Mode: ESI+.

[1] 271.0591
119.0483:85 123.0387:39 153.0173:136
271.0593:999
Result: Ion formula C15H11O5+; adduct and structure open. Likely class: Flavonoids. (p = 0.92). Eluted at 4.4 min.
Annotated peaks: 271.0593: precursor; 153.0173: C7H5O4+; 119.0483: C8H7O+

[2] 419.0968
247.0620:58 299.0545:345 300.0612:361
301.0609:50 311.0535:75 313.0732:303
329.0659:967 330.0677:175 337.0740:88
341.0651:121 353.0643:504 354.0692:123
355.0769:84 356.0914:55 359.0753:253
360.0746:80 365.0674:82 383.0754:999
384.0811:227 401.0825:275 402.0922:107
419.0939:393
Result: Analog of 2'-Hydroxygenistein 8-C-glucoside (O=c1c(-c2ccc(O)cc2O)coc2c(C3OC(CO)C(O)C(O)C3O)c(O)cc(O)c12); mass difference -30.0106, -CH2O. Formula C20H18O10, [M+H]+. Treat the relationship as a lead only. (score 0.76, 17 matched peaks). Eluted at 3.4 min.
Annotated peaks: 419.0939: precursor; 383.0754: C20H15O8+ (2 H2O lost); 359.0753: C18H15O8+ (C2H4O2 lost); 355.0769: C19H15O7+ (CH2O2 + H2O lost); 353.0643: C19H13O7+ (CH6O3 lost); 341.0651: C18H13O7+ (C2H6O3 lost); 329.0659: C17H13O7+ (C3H6O3 lost); 311.0535: C17H11O6+; 299.0545: C16H11O6+

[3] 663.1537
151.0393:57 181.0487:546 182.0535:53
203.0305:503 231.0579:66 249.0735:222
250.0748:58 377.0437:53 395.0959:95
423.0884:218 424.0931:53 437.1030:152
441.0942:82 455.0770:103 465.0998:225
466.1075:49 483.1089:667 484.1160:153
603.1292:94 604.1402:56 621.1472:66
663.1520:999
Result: C28H32NaO17+; most likely C28H32O17 as [M+Na]+. No structure assigned. (p = 0.95). Eluted at 3.6 min.
Annotated peaks: 663.1520: precursor; 603.1292: C26H28NaO15+ (C2H4O2 lost); 395.0959: C18H19O10+; 377.0437: C15H14NaO10+; 203.0305: C9H8NaO4+; 181.0487: C9H9O4+; 151.0393: C8H7O3+

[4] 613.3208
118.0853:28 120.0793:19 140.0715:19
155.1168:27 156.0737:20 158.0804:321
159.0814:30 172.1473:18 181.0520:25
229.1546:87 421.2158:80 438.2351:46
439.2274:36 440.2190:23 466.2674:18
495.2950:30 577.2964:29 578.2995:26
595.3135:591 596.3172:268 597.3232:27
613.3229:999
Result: Ion C38H43F2N2O3+; neutral C38H42F2N2O3, RDBE 18; structure open. Eluted at 2.8 min.
Annotated peaks: 613.3229: precursor; 595.3135: C38H41F2N2O2+ (H2O lost); 578.2995: C38H41FNO3+ (H2FN lost); 577.2964: C38H39F2N2O+ (2 H2O lost); 229.1546: C11H21N2O3+; 158.0804: C7H12NO3+; 155.1168: C8H15N2O+; 118.0853: C5H12NO2+

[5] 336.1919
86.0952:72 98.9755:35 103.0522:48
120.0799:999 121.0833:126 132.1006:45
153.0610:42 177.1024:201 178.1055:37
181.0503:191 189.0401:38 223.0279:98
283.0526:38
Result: C17H26N3O4+; most likely C17H25N3O4 as [M+H]+. No structure assigned. (p = 0.94). Eluted at 3.3 min.
Annotated peaks: 177.1024: C10H13N2O+; 132.1006: C6H14NO2+; 120.0799: C8H10N+; 86.0952: C5H12N+
Possible structures for C17H25N3O4 [M+H]+ (probability): Gly-Phe-Leu, CC(C)CC(NC(=O)C(Cc1ccccc1)NC(=O)CN)C(=O)O: 20%; Gly-Phe-Ile, CCC(C)C(NC(=O)C(Cc1ccccc1)NC(=O)CN)C(=O)O: 6%; Phe-Gly-Leu, CC(C)CC(NC(=O)CNC(=O)C(N)Cc1ccccc1)C(=O)O: 3%; other: 71%

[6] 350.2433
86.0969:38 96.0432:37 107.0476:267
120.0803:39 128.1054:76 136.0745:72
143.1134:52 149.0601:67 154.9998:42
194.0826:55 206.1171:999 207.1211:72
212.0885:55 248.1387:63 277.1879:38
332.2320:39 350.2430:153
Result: C19H32N3O3+; most likely C19H31N3O3 as [M+H]+. No structure assigned. (p = 0.73). Eluted at 2.5 min.
Annotated peaks: 350.2430: precursor; 248.1387: C13H18N3O2+; 206.1171: C12H16NO2+; 136.0745: C8H10NO+; 128.1054: C7H14NO+; 107.0476: C7H7O+
Possible structures for C19H31N3O3 [M+H]+ (probability): CCC(=O)NCCCCNCCCNC(=O)CCc1ccc(O)cc1 (in silico): 17%; other: 83%

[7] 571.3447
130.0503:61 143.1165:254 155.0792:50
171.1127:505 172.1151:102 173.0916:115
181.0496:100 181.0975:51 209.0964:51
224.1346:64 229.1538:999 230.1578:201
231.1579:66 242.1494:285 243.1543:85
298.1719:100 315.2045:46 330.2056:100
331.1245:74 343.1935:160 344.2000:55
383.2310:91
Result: C26H47N6O8+; most likely C26H46N6O8 as [M+H]+. No structure assigned. Likely class: Polypeptides. (p = 0.93). Eluted at 3.0 min.
Annotated peaks: 383.2310: C23H31N2O3+; 344.2000: C12H30N3O8+; 331.1245: C12H19N4O7+; 330.2056: C20H28NO3+; 315.2045: C19H27N2O2+; 242.1494: C11H20N3O3+; 229.1538: C11H21N2O3+; 224.1346: C6H18N5O4+; 173.0916: C7H13N2O3+; 171.1127: C8H15N2O2+; 143.1165: C7H15N2O+; 130.0503: C5H8NO3+
Possible structures for C26H46N6O8 [M+H]+ (probability): CCC(C)C(NC(=O)C1CCCN1C(=O)C(NC(=O)C(C)NC(=O)C(NC(=O)C(C)N)C(C)C)C(C)O)C(=O)O (in silico): 14%; other: 86%

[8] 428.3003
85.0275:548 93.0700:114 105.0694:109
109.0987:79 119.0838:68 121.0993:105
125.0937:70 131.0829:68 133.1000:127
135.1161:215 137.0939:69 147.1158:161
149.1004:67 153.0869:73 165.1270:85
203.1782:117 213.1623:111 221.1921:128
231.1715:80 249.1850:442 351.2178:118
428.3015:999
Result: Ion formula C23H42NO6+; adduct and structure open. Likely class: Fatty Acyls. (p = 0.99). Eluted at 4.9 min.
Annotated peaks: 428.3015: precursor; 249.1850: C16H25O2+; 231.1715: C16H23O+; 213.1623: C16H21+; 203.1782: C15H23+; 165.1270: C11H17O+; 147.1158: C11H15+; 135.1161: C10H15+; 133.1000: C10H13+; 121.0993: C9H13+; 119.0838: C9H11+; 105.0694: C8H9+; 93.0700: C7H9+; 85.0275: C4H5O2+

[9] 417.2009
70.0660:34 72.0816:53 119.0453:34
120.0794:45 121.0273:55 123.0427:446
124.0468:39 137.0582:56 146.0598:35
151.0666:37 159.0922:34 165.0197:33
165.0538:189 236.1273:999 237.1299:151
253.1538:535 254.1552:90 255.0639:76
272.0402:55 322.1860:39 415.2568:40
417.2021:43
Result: C22H29N2O6+; most likely C22H28N2O6 as [M+H]+. No structure assigned. (p = 0.95). Eluted at 3.1 min.
Annotated peaks: 417.2021: precursor; 255.0639: C15H11O4+; 253.1538: C13H21N2O3+; 236.1273: C13H18NO3+; 165.0538: C9H9O3+; 137.0582: C8H9O2+; 123.0427: C7H7O2+; 121.0273: C7H5O2+; 120.0794: C8H10N+; 72.0816: C4H10N+
Possible structures for C22H28N2O6 [M+H]+ (probability): O=C(CCc1ccc(O)c(O)c1)NCCCCNC(=O)CCc1ccc(O)c(O)c1 (in silico): 21%; O=C(CCc1ccc(O)cc1O)NCCCCNC(=O)CCc1ccc(O)cc1O: 4%; other: 75%

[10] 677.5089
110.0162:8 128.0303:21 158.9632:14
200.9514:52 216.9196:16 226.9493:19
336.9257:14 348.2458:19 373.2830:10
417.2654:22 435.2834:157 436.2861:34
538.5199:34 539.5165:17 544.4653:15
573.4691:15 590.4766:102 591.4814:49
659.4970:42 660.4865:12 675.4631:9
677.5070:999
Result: C37H70N2NaO7+; most likely C37H70N2O7 as [M+Na]+. No structure assigned. Likely class: Carboxylic acids and derivatives. (p = 0.96). Eluted at 10.0 min.
Annotated peaks: 677.5070: precursor; 659.4970: C37H68N2NaO6+ (H2O lost); 590.4766: C36H64NO5+ (CH6NNaO2 lost); 573.4691: C33H65O7+; 539.5165: C36H68NaO+; 538.5199: C34H68NO3+; 435.2834: C22H40N2NaO5+; 373.2830: C21H38N2NaO2+; 348.2458: C19H35NNaO3+; 128.0303: C3H7NNaO3+
Possible structures for C37H70N2O7 [M+Na]+ (probability): CC(C)CCCCCCCCCCCC(=O)OC(CCCCCCCCCCCC(C)C)CC(=O)NCC(=O)NC(CO)C(=O)O: 48%; NAGlySer 15:0/17:0, CCCCCCCCCCCCCCC(=O)OC(CCCCCCCC)CCCCCCCC(=O)NCC(=O)NC(CO)C(=O)O: 7%; CCCC(C)CCCCCCCCCC(CC(=O)NCC(=O)NC(CO)C(=O)O)OC(=O)CCCCCCCCCCCC(C)C: 5%; other: 40%

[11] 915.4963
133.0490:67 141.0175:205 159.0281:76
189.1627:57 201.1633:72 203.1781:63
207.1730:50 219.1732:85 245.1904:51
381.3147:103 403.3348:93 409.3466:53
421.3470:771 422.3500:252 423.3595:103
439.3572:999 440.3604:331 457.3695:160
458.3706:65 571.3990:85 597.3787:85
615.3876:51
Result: C46H75O18+; most likely C46H74O18 as [M+H]+. No structure assigned. (p = 0.98). Eluted at 4.3 min.
Annotated peaks: 439.3572: C30H47O2+; 423.3595: C30H47O+; 409.3466: C29H45O+; 403.3348: C30H43+; 381.3147: C27H41O+; 245.1904: C17H25O+; 219.1732: C15H23O+; 207.1730: C14H23O+; 203.1781: C15H23+; 201.1633: C15H21+; 189.1627: C14H21+; 159.0281: C6H7O5+; 141.0175: C6H5O4+; 133.0490: C5H9O4+

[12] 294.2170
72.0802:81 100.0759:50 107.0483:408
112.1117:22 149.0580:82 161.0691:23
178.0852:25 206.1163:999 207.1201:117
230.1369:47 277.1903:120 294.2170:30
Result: Tentative composition C16H28N3O2+. (p = 0.64). Eluted at 0.4 min.
Annotated peaks: 294.2170: precursor; 277.1903: C16H25N2O2+ (NH3 lost); 206.1163: C12H16NO2+ (C4H12N2 lost); 149.0580: C9H9O2+; 107.0483: C7H7O+; 100.0759: C5H10NO+; 72.0802: C4H10N+

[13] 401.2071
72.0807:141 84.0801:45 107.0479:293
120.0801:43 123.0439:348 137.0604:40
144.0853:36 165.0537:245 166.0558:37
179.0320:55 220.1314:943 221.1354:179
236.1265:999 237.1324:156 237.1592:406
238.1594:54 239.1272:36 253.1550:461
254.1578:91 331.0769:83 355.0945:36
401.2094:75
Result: C22H29N2O5+; most likely C22H28N2O5 as [M+H]+. No structure assigned. Likely class: Phenols. (p = 0.98). Eluted at 3.3 min.
Annotated peaks: 238.1594: C17H20N+; 237.1592: C13H21N2O2+; 236.1265: C13H18NO3+; 220.1314: C13H18NO2+; 179.0320: C9H7O4+; 165.0537: C9H9O3+; 123.0439: C7H7O2+; 120.0801: C8H10N+; 107.0479: C7H7O+; 84.0801: C5H10N+; 72.0807: C4H10N+
Possible structures for C22H28N2O5 [M+H]+ (probability): O=C(CCc1ccc(O)cc1)NCCCCNC(=O)CCc1ccc(O)c(O)c1 (in silico): 22%; other: 78%

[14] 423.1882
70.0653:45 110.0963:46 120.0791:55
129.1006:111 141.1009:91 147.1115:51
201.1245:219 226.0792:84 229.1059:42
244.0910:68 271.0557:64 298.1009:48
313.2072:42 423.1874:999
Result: C22H28N2NaO5+; most likely C22H28N2O5 as [M+Na]+. No structure assigned. Likely class: Phenols. Another ion of the same compound would help confirm this. (p = 0.92). Eluted at 3.3 min.
Annotated peaks: 423.1874: precursor; 298.1009: C15H17NNaO4+; 271.0557: C13H12NaO5+; 244.0910: C12H15NNaO3+; 229.1059: C11H17O5+; 147.1115: C6H15N2O2+; 141.1009: C7H13N2O+; 129.1006: C6H13N2O+; 120.0791: C8H10N+; 110.0963: C7H12N+; 70.0653: C4H8N+

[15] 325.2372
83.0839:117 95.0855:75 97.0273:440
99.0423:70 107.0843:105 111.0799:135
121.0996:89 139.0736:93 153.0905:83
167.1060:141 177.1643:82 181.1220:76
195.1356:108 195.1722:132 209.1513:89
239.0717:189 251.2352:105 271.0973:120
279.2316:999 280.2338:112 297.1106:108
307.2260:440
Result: C19H33O4+; most likely C19H32O4 as [M+H]+. No structure assigned. (p = 0.87). Eluted at 6.3 min.
Annotated peaks: 307.2260: C19H31O3+ (H2O lost); 279.2316: C18H31O2+ (CH2O2 lost); 251.2352: C17H31O+ (C2H2O3 lost); 209.1513: C13H21O2+; 195.1722: C13H23O+; 195.1356: C12H19O2+; 181.1220: C11H17O2+; 167.1060: C10H15O2+; 153.0905: C9H13O2+; 139.0736: C8H11O2+; 121.0996: C9H13+; 111.0799: C7H11O+; 107.0843: C8H11+; 99.0423: C5H7O2+; 97.0273: C5H5O2+; 95.0855: C7H11+; 83.0839: C6H11+

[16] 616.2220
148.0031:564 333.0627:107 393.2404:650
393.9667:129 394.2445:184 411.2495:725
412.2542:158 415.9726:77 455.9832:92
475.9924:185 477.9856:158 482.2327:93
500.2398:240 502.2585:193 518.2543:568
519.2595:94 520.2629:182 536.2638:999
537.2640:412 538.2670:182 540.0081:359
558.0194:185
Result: C26H43NNaO10S2+; most likely C26H43NO10S2 as [M+Na]+. No structure assigned. Likely class: Steroids and steroid derivatives. (p = 0.96). Eluted at 3.8 min.
Annotated peaks: 537.2640: C26H42NaO10+ (HNS2 lost); 536.2638: C26H43NNaO7S+ (SO3 lost); 520.2629: C26H43NNaO6S+ (O4S lost); 518.2543: C26H41NNaO6S+ (H2O4S lost)

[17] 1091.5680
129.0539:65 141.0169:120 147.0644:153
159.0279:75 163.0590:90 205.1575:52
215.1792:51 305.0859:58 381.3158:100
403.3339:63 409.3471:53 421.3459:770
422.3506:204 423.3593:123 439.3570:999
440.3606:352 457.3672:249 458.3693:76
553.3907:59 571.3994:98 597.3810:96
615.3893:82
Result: C53H87O23+; most likely C53H86O23 as [M+H]+. No structure assigned. (p = 0.99). Eluted at 4.1 min.
Annotated peaks: 457.3672: C30H49O3+; 439.3570: C30H47O2+; 423.3593: C30H47O+; 421.3459: C30H45O+; 409.3471: C29H45O+; 403.3339: C30H43+; 381.3158: C27H41O+; 305.0859: C12H17O9+; 215.1792: C16H23+; 205.1575: C14H21O+; 163.0590: C6H11O5+; 159.0279: C6H7O5+; 147.0644: C6H11O4+; 141.0169: C6H5O4+; 129.0539: C6H9O3+
Possible structures for C53H86O23 [M+H]+ (probability): Kudzusaponin SA3, CC1OC(OC2C(OC3C(OC4CCC5(C)C(CCC6(C)C5CC=C5C7CC(C)(C)C(O)C(OC8OCC(O)C(O)C8O)C7(C)CCC56C)C4(C)CO)OC(C(=O)O)C(O)C3O)OC(CO)C(O)C2O)C(O)C(O)C1O: 16%; other: 84%

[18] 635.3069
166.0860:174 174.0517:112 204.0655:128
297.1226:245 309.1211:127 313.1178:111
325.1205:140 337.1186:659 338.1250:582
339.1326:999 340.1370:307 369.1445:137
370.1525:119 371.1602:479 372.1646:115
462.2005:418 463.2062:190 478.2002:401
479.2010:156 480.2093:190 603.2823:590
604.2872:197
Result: C34H43N4O8+; most likely C34H42N4O8 as [M+H]+. No structure assigned. Likely class: Tetrapyrroles and derivatives. (p = 0.95). Eluted at 4.3 min.
Annotated peaks: 603.2823: C33H39N4O7+ (CH4O lost); 480.2093: C26H30N3O6+; 478.2002: C31H28NO4+; 370.1525: C23H20N3O2+; 339.1326: C19H19N2O4+; 338.1250: C22H16N3O+; 325.1205: C23H17O2+; 309.1211: C18H17N2O3+; 297.1226: C17H17N2O3+; 204.0655: C11H10NO3+; 166.0860: C9H12NO2+
Possible structures for C34H42N4O8 [M+H]+ (probability): CCC1=C(C)C(Cc2[nH]c(C3c4[nH]c(CC5NC(=O)C(C)=C5CCO)c(C)c4C(=O)C3C(=O)OC)c(CCC(=O)O)c2C)NC1=O (in silico): 21%; other: 79%

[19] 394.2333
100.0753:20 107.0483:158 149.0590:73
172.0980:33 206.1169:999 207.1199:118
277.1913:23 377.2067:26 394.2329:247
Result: C20H32N3O5+; most likely C20H31N3O5 as [M+H]+. No structure assigned. (p = 0.96). Eluted at 2.0 min.
Annotated peaks: 394.2329: precursor; 206.1169: C12H16NO2+; 149.0590: C9H9O2+; 107.0483: C7H7O+
Possible structures for C20H31N3O5 [M+H]+ (probability): O=C(O)CCC(=O)NCCCCNCCCNC(=O)CCc1ccc(O)cc1 (in silico): 23%; other: 77%

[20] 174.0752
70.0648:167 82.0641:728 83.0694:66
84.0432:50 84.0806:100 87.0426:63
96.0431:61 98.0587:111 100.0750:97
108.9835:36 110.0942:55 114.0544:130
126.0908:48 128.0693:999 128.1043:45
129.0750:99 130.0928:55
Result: Ion formula C7H12NO4+; adduct and structure open. Likely class: Carboxylic acids and derivatives. (p = 1.00). Eluted at 0.3 min.
Annotated peaks: 128.0693: C6H10NO2+ (CH2O2 lost); 114.0544: C5H8NO2+ (C2H4O2 lost); 100.0750: C5H10NO+ (C2H2O3 lost); 98.0587: C5H8NO+ (C2H4O3 lost); 96.0431: C5H6NO+ (C2H6O3 lost); 87.0426: C4H7O2+ (C3H5NO2 lost); 84.0806: C5H10N+ (C2H2O4 lost); 84.0432: C4H6NO+ (C3H6O3 lost); 82.0641: C5H8N+ (C2H4O4 lost); 70.0648: C4H8N+

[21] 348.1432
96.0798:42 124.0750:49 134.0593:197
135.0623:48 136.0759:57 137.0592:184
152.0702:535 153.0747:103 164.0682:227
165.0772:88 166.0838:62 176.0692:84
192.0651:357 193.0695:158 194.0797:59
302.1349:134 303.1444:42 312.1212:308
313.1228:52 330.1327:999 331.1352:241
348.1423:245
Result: C18H22NO6+; most likely C18H21NO6 as [M+H]+. No structure assigned. (p = 0.93). Eluted at 2.6 min.
Annotated peaks: 348.1423: precursor; 330.1327: C18H20NO5+ (H2O lost); 312.1212: C18H18NO4+ (2 H2O lost); 302.1349: C17H20NO4+ (CH2O2 lost); 194.0797: C10H12NO3+; 192.0651: C10H10NO3+; 176.0692: C10H10NO2+; 164.0682: C9H10NO2+; 152.0702: C8H10NO2+; 137.0592: C8H9O2+; 136.0759: C8H10NO+; 134.0593: C8H8NO+; 124.0750: C7H10NO+; 96.0798: C6H10N+

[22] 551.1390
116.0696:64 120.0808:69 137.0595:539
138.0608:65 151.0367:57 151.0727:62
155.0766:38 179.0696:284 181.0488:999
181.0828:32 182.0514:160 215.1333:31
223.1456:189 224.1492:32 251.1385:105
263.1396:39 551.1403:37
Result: Ion formula C25H27O14+; adduct and structure open. (p = 0.97). Eluted at 3.2 min.
Annotated peaks: 551.1403: precursor; 223.1456: C17H19+; 181.0488: C9H9O4+; 179.0696: C10H11O3+; 151.0367: C8H7O3+; 137.0595: C8H9O2+

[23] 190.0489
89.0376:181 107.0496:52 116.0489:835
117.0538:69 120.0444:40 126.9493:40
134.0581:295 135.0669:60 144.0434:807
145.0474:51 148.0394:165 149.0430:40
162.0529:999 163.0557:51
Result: Ion formula C10H8NO3+; adduct and structure open. (p = 1.00). Eluted at 1.7 min.
Annotated peaks: 162.0529: C9H8NO2+ (CO lost); 148.0394: C8H6NO2+ (C2H2O lost); 144.0434: C9H6NO+ (CH2O2 lost); 134.0581: C8H8NO+ (C2O2 lost); 116.0489: C8H6N+ (C2H2O3 lost); 107.0496: C7H7O+ (C3HNO2 lost); 89.0376: C7H5+

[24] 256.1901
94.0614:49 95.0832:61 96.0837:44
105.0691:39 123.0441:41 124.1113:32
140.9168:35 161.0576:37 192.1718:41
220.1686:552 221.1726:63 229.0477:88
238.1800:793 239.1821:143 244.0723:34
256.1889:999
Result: C14H26NO3+; most likely C14H25NO3 as [M+H]+. No structure assigned. (p = 0.90). Eluted at 2.4 min.
Annotated peaks: 256.1889: precursor; 238.1800: C14H24NO2+ (H2O lost); 220.1686: C14H22NO+ (2 H2O lost); 192.1718: C13H22N+ (CH2O2 + H2O lost); 124.1113: C8H14N+; 123.0441: C7H7O2+; 105.0691: C8H9+

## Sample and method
Sample origin: Mus musculus
Instrument: maXis
Study design: Fecal metabolomics of mice in a study of how CRTAM modulation affects the balance between gut microbiota and the mucosal immune system, at baseline and during enteric Salmonella infection. Fecal samples were collected from individual mice at several days around infection, alongside extraction blanks.
This injection: health: healthy; treatment: Salmonella infection; method: C18 reverse phase, positive ESI, Bruker maXis Impact; material: feces; sex: male; time: day 15; extract: 50% methanol
Title: SEED - Mouse Fecal Samples
MassIVE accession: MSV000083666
